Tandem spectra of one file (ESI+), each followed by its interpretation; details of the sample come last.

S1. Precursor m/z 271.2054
271.206 100 C19H27O+ (precursor)
253.195 44 C19H25+
161.133 20 C12H17+
197.133 16 C15H17+
147.117 13 C11H15+
95.086 13 C7H11+
159.117 11 C12H15+
145.101 11 C11H13+
213.164 10 C16H21+
105.070 10 C8H9+
81.071 10 C6H9+
107.086 10 C8H11+
157.101 8 C12H13+
135.117 8 C10H15+
-> Ion formula C19H27O+; adduct and structure open. Confidence 1.00. tR 3.5 min.

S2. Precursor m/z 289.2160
271.206 100 C19H27O+
289.216 75 C19H29O2+ (precursor)
253.195 75 C19H25+
161.133 43 C12H17+
95.086 28 C7H11+
159.117 28 C12H15+
197.133 27
107.086 22 C8H11+
81.071 22 C6H9+
147.117 21 C11H15+
171.117 18 C13H15+
105.070 18 C8H9+
145.101 17 C11H13+
119.086 16 C9H11+
-> Ion formula C19H29O2+; adduct and structure open. Confidence 1.00. tR 3.5 min.
Candidates, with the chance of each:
- CC12CC(O)C3C(CCC4CC(O)CCC43C)C1CCC2=O as [M+H-H2O]+ 17%
- Dehydroepiandrosterone, CC12CCC3C(CC=C4CC(O)CCC43C)C1CCC2=O as [M+H]+ 13%
- CC12CC(=O)C3C(CCC4CCCCC43C)C1CCC2=O as [M+H]+ 8%
- CC12CCCC1C1CCC3CC(=O)CCC3(C)C1C(=O)C2 as [M+H]+ (in silico) 3%
- other 59%

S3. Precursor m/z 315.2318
315.231 100 C21H31O2+ (precursor)
297.221 46 C21H29O+
85.065 26 C5H9O+
147.117 23 C11H15+
279.210 20 C21H27+
159.117 16 C12H15+
145.101 15 C11H13+
105.070 14 C8H9+
121.101 12 C9H13+
171.117 12 C13H15+
95.086 12 C7H11+
149.060 12 C9H9O2+
119.086 11 C9H11+
109.102 11 C8H13+
-> Ion formula C21H31O2+; adduct and structure open. Confidence 1.00. tR 3.5 min.

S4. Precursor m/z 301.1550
148.076 100 C9H10NO+
255.114 11 C15H15N2O2+
273.159 7
135.068 6
149.081 6
124.076 5 C7H10NO+
259.143 5
180.102 5 C10H14NO2+
227.117 4
133.102 4
283.207 4
122.060 3
231.149 3
116.923 3
-> Ion formula C17H21N2O3+; adduct and structure open. Confidence 1.00. tR 3.5 min.

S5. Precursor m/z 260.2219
242.211 100 C14H28NO2+
224.201 76 C14H26NO+
260.222 42 C14H30NO3+ (precursor)
109.102 9 C8H13+
81.071 8 C6H9+
83.086 8 C6H11+
95.086 8 C7H11+
69.071 8 C5H9+
224.180 6
225.205 5
243.216 5
133.102 5 C10H13+
97.102 5 C7H13+
55.055 5 C4H7+
-> Likely formula C14H29NO3 ([M+H]+, ion C14H30NO3+). Confidence 0.99. tR 3.5 min.

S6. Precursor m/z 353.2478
353.248 100 C24H33O2+ (precursor)
211.148 38 C16H19+
157.101 30 C12H13+
335.237 23 C24H31O+
253.159 22 C18H21O+
105.070 16 C8H9+
95.086 14 C7H11+
271.169 14 C18H23O2+
81.071 13 C6H9+
252.186 11
133.102 11 C10H13+
177.053 10
225.164 10 C17H21+
131.086 10 C10H11+
-> Ion formula C24H33O2+; adduct and structure open. Confidence 1.00. tR 3.6 min.

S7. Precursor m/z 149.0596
149.060 100 C9H9O2+ (precursor)
93.071 20 C7H9+
107.086 13
121.065 12 C8H9O+
81.071 10
103.055 9 C8H7+
122.019 8
133.032 8
121.029 7 C7H5O2+
121.101 7
79.055 6 C6H7+
131.049 6 C9H7O+
105.070 6 C8H9+
56.050 6
-> Ion formula C9H9O2+; adduct and structure open. Confidence 1.00. tR 3.6 min.

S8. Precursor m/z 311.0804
311.081 100 C12H15N4O4S+ (precursor)
156.077 96 C6H10N3O2+
156.011 67 C6H6NO2S+
108.045 36 C6H6NO+
92.050 19 C6H6N+
245.103 19 C12H13N4O2+
218.023 12 C6H8N3O4S+
236.033 6
155.069 6
154.061 3 C6H8N3O2+
230.080 3
173.059 3
157.081 3
68.050 3
-> Sulfadimethoxine, C12H14N4O4S, [M+H]+, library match (level 2). SMILES COc1cc(NS(=O)(=O)c2ccc(N)cc2)nc(OC)n1 The isomer Sulfadoxine (COc1ncnc(NS(=O)(=O)c2ccc(N)cc2)c1OC) fits about as well. tR 3.6 min.

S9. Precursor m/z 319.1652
166.086 100 C9H12NO2+
148.076 85 C9H10NO+
194.081 69 C10H12NO3+
273.160 23 C16H21N2O2+
301.155 15 C17H21N2O3+
194.117 6 C11H16NO2+
176.071 6 C10H10NO2+
231.150 5 C14H19N2O+
106.066 4 C7H8N+
167.090 4
149.080 4
150.092 4 C9H12NO+
134.060 4
214.977 4
-> Likely formula C17H22N2O4 ([M+H]+, ion C17H23N2O4+). Confidence 0.85. tR 3.6 min.

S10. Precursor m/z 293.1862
168.102 100 C9H14NO2+
108.081 28 C7H10N+
150.091 13 C9H12NO+
126.092 6 C7H12NO+
293.187 6 C16H25N2O3+ (precursor)
169.105 5
83.086 4
275.174 4
275.202 2
-> Ion formula C16H25N2O3+; adduct and structure open. Confidence 0.98. tR 3.6 min.

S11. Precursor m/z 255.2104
255.211 100 C19H27+ (precursor)
159.117 22 C12H15+
227.180 20 C17H23+
95.086 11 C7H11+
185.133 10 C14H17+
147.117 10 C11H15+
171.117 8 C13H15+
81.071 8 C6H9+
213.164 8 C16H21+
145.101 8 C11H13+
199.148 7 C15H19+
109.102 6 C8H13+
105.070 6 C8H9+
173.133 6 C13H17+
-> Ion formula C19H27+; adduct and structure open. Confidence 1.00. tR 3.7 min.

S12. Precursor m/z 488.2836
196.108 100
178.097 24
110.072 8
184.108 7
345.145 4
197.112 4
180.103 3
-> Unknown. tR 3.7 min.

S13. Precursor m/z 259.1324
259.133 100 C16H19O3+ (precursor)
163.076 82 C10H11O2+
161.060 67 C10H9O2+
136.112 29
69.071 22 C5H9+
199.112 14 C14H15O+
97.065 14 C6H9O+
135.080 11 C9H11O+
186.104 10 C13H14O+•
123.044 9 C7H7O2+
149.060 7 C9H9O2+
213.164 5
229.121 5
124.075 5
-> Ion formula C16H19O3+; adduct and structure open. Confidence 1.00. tR 3.7 min.

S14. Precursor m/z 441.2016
177.055 100 C10H9O3+ feruloyl acylium
265.155 25 C14H21N2O3+ (*NCCCCNC(=O)C=Cc1ccc(O)c(OC)c1)
145.028 25 C9H5O2+
178.059 5
72.081 4
248.127 4
70.066 3
357.661 3
230.113 3
398.981 3
356.828 3
291.133 3
71.003 3
91.997 2
-> C24H28N2O6, seen as [M+H]+; assigned to Diferuloyl putrescine, COc1cc(C=CC(=O)NCCCCNC(=O)C=Cc2ccc(O)c(OC)c2)ccc1O. Confidence 0.94. tR 3.7 min.
Candidates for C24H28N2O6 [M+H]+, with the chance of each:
- Diferuloyl putrescine, COc1cc(C=CC(=O)NCCCCNC(=O)C=Cc2ccc(O)c(OC)c2)ccc1O 94%
- other 6%

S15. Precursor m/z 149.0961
149.096 100 C10H13O+ (precursor)
93.070 26 C7H9+
121.101 18 C9H13+
107.086 10 C8H11+
105.070 8 C8H9+
91.055 7 C7H7+
121.065 7 C8H9O+
121.028 7
79.055 7 C6H7+
81.071 6 C6H9+
122.019 5
67.055 4 C5H7+
125.960 3
103.055 3 C8H7+
-> Ion formula C10H13O+; adduct and structure open. Confidence 1.00. tR 3.7 min.
Candidates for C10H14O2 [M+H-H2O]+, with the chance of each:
- 4-cyclohexa-1,5-dien-1-ylbutanoic acid, O=C(O)CCCC1=CCCC=C1 4%
- other 96%

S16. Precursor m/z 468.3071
468.307 100 C24H42N3O6+ (precursor)
156.077 66 C6H10N3O2+
110.072 62 C5H8N3+
422.301 10 C23H40N3O4+
111.056 8 C5H7N2O+
81.071 8 C6H9+
95.061 8 C5H7N2+
343.165 8
328.004 6
183.782 6
107.086 6 C8H11+
105.070 6 C8H9+
95.086 6 C7H11+
109.102 6 C8H13+
-> Likely formula C24H41N3O6 ([M+H]+, ion C24H42N3O6+). Confidence 0.91. tR 3.8 min.

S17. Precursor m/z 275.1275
161.060 100 C10H9O2+
206.118 46
179.070 28 C10H11O3+
135.081 23 C9H11O+
133.065 21 C9H9O+
257.118 18 C16H17O3+
232.122 15
229.123 15 C15H17O2+
211.113 14 C15H15O+
239.108 11 C16H15O2+
187.111 11
107.086 11 C8H11+
81.071 10 C6H9+
56.966 9
-> Ion formula C16H19O4+; adduct and structure open. Confidence 0.96. tR 3.8 min.

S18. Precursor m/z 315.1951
315.196 100 C20H27O3+ (precursor)
297.185 39 C20H25O2+
81.071 21 C6H9+
145.102 20 C11H13+
251.180 19 C19H23+
157.101 19 C12H13+
269.190 19 C19H25O+
105.070 19 C8H9+
131.086 18 C10H11+
133.102 17 C10H13+
107.086 17 C8H11+
297.222 15
95.086 15 C7H11+
147.117 14 C11H15+
-> Ion formula C20H27O3+; adduct and structure open. Confidence 1.00. tR 3.8 min.
Candidates, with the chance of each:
- CC(C)(O)c1ccc2c(c1)C(O)CC1C(C)(C(=O)O)CCCC21C as [M+H-H2O]+ 27%
- 15-Hydroxy-6-en-dehydroabietic acid, CC(C)(O)c1ccc2c(c1)C=CC1C(C)(C(=O)O)CCCC21C as [M+H]+ 4%
- CC(C)(O)c1ccc2c(c1)CCC1C(C)(C(=O)O)CCC(O)C21C as [M+H-H2O]+ 3%
- other 66%

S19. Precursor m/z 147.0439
119.049 100 C8H7O+
147.044 82 C9H7O2+ (precursor)
91.055 36 C7H7+
120.053 5
124.015 4
-> Ion formula C9H7O2+; adduct and structure open. Confidence 1.00. tR 3.8 min.

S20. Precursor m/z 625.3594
344.173 100 C19H24N2O4+•
468.249 88 C26H34N3O5+
593.334 42 C33H45N4O6+
301.155 34 C17H21N2O3+
343.166 34 C19H23N2O4+
469.252 18
329.150 15 C18H21N2O4+
180.102 11 C10H14NO2+
126.092 10 C7H12NO+
83.086 9 C6H11+
285.160 9 C17H21N2O2+
231.112 8
140.068 8
594.336 7
-> Likely formula C34H48N4O7 ([M+H]+, ion C34H49N4O7+). Confidence 0.98. tR 3.8 min.

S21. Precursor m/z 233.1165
189.091 100 C12H13O2+
215.107 75 C14H15O2+
233.117 71 C14H17O3+ (precursor)
137.060 60 C8H9O2+
191.107 30 C12H15O2+
177.091 22 C11H13O2+
81.071 14 C6H9+
109.065 11 C7H9O+
163.076 10 C10H11O2+
190.095 8
175.076 7 C11H11O2+
127.076 7 C7H11O2+
97.065 7 C6H9O+
200.083 6
-> Ion formula C14H17O3+; adduct and structure open. Confidence 1.00. tR 3.9 min.

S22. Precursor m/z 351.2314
157.101 100 C12H13+
351.232 98 C24H31O2+ (precursor)
209.133 48 C16H17+
195.117 24 C15H15+
183.117 17 C14H15+
197.132 17 C15H17+
171.117 14 C13H15+
223.148 14 C17H19+
333.221 14 C24H29O+
237.164 12 C18H21+
250.170 10
251.180 9 C19H23+
155.086 9 C12H11+
315.208 8
-> Ion formula C24H31O2+; adduct and structure open. Confidence 0.96. tR 3.9 min.

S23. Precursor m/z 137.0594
137.060 100 C8H9O2+ (precursor)
109.065 34 C7H9O+
81.071 27 C6H9+
79.055 10 C6H7+
69.034 5 C4H5O+
128.951 3
55.935 3
91.055 3 C7H7+
110.068 2
122.037 2
94.042 1
96.045 1
107.049 1
95.086 1
-> Ion formula C8H9O2+; adduct and structure open. Confidence 1.00. tR 3.9 min.

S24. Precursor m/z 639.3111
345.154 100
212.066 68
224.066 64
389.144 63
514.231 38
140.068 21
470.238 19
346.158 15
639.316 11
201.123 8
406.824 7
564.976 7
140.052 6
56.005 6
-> No confident match or formula. tR 3.9 min.

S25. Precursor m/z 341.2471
341.248 100 C23H33O2+ (precursor)
323.237 17 C23H31O+
213.165 15 C16H21+
281.226 14 C21H29+
159.117 13 C12H15+
133.102 13 C10H13+
105.070 12 C8H9+
171.117 12 C13H15+
107.086 12 C8H11+
95.086 11 C7H11+
145.101 11 C11H13+
93.070 10 C7H9+
175.149 10 C13H19+
157.101 9 C12H13+
-> Ion formula C23H33O2+; adduct and structure open. Confidence 0.99. tR 3.9 min.

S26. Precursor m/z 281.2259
281.226 100 C21H29+ (precursor)
185.133 12 C14H17+
211.147 10
173.133 9 C13H17+
159.117 9 C12H15+
81.071 8 C6H9+
95.086 8 C7H11+
145.101 8 C11H13+
197.132 8
105.070 8 C8H9+
171.116 8 C13H15+
109.102 8 C8H13+
133.101 8 C10H13+
199.148 8 C15H19+
-> Ion formula C21H29+; adduct and structure open. Confidence 1.00. tR 4.0 min.

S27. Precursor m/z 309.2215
309.222 100 C22H29O+ (precursor)
281.226 19 C21H29+
159.039 15
251.179 14 C19H23+
291.213 11
253.194 11
81.070 10 C6H9+
185.132 9 C14H17+
217.106 8
211.148 8 C16H19+
235.150 7
159.117 7 C12H15+
195.118 7 C15H15+
199.148 6 C15H19+
-> Ion formula C22H29O+; adduct and structure open. Confidence 0.93. tR 4.0 min.

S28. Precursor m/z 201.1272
201.127 100 C14H17O+ (precursor)
145.101 17 C11H13+
173.132 16 C13H17+
145.065 15 C10H9O+
186.104 14 C13H14O+•
159.117 12 C12H15+
173.096 12 C12H13O+
159.081 11 C11H11O+
131.086 10 C10H11+
117.070 10 C9H9+
183.117 9 C14H15+
105.070 8 C8H9+
121.065 7 C8H9O+
106.957 6
-> Ion formula C14H17O+; adduct and structure open. Confidence 1.00. tR 4.0 min.

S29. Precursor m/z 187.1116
187.112 100 C13H15O+ (precursor)
159.117 19 C12H15+
145.101 17 C11H13+
172.088 11 C12H12O+•
131.086 10 C10H11+
159.080 5 C11H11O+
105.070 4 C8H9+
145.029 3
79.022 3
169.101 3 C13H13+
144.093 3 C11H12+•
136.878 3
-> Ion formula C13H15O+; adduct and structure open. Confidence 0.98. tR 4.0 min.

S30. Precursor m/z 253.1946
253.195 100 C19H25+ (precursor)
157.101 12 C12H13+
197.132 11 C15H17+
159.117 10 C12H15+
171.117 9 C13H15+
109.101 8 C8H13+
143.085 8 C11H11+
95.086 7 C7H11+
105.071 7 C8H9+
145.101 7 C11H13+
107.086 6 C8H11+
183.117 6 C14H15+
131.086 5 C10H11+
101.095 5
-> Ion formula C19H25+; adduct and structure open. Confidence 1.00. tR 4.0 min.
Candidates, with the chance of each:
- CC12CCC(O)CC1=CCC1C2CCC23CC2=CCC13 as [M+H-H2O]+ 10%
- Dehydroepiandrosterone, CC12CCC3C(CC=C4CC(O)CCC43C)C1CCC2=O as [M+H-2H2O]+ 8%
- CC12C=CCC1C1C(O)C=C3CC(O)CCC3(C)C1CC2 as [M+H-2H2O]+ (in silico) 3%
- other 79%

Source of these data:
Organism: Rattus norvegicus
Mass spectrometer: Q Exactive
Study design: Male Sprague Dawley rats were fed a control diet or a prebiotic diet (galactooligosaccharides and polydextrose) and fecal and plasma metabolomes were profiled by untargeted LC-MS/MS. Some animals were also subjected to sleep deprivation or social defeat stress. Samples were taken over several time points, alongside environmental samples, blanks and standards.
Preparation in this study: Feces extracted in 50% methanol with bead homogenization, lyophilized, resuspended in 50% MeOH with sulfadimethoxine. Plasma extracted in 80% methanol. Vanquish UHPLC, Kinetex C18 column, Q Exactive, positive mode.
Extract: methanol-water methanol-water (1:1)
Sleep: sleep deprivation
Latitude and longitude as deposited: 42.06 N, 87.67 W
Material: feces
Treatment: prebiotic diet (GOS and polydextrose)
Strain: Sprague Dawley
Time: time point 4
Method: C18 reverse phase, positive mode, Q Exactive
Dataset: ONR Primary - Stool and Plasma
